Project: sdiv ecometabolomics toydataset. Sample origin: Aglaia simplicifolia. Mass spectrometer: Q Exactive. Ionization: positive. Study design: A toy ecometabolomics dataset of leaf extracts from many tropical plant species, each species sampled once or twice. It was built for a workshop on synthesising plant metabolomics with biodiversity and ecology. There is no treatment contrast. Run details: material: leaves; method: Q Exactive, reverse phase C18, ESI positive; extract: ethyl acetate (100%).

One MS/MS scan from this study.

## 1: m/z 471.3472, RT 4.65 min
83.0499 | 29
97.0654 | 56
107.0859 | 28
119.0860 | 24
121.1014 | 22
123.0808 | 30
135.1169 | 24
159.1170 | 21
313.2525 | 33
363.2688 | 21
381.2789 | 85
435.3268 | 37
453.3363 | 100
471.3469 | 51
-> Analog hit: Alisol F 24-acetate | CC(=O)OC(C1CC(C)C2=C3CC(O)C4C5(C)CCC(=O)C(C)(C)C5CCC4(C)C3(C)CC2O1)C(C)(C)O | [M+H-H2O]+ | delta -42.0106 | -C2H2O. Ion formula C30H47O4+. Treat the relationship as a lead only.
Annotated peaks: 83.0499 = C5H7O+ | 107.0859 = C8H11+ | 119.0860 = C9H11+ | 121.1014 = C9H13+ | 135.1169 = C10H15+ | 159.1170 = C12H15+ | 381.2789 = C26H37O2+ (C4H10O2 lost) | 435.3268 = C30H43O2+ (2 H2O lost) | 453.3363 = C30H45O3+ (H2O lost) | 471.3469 = C30H47O4+ (precursor)
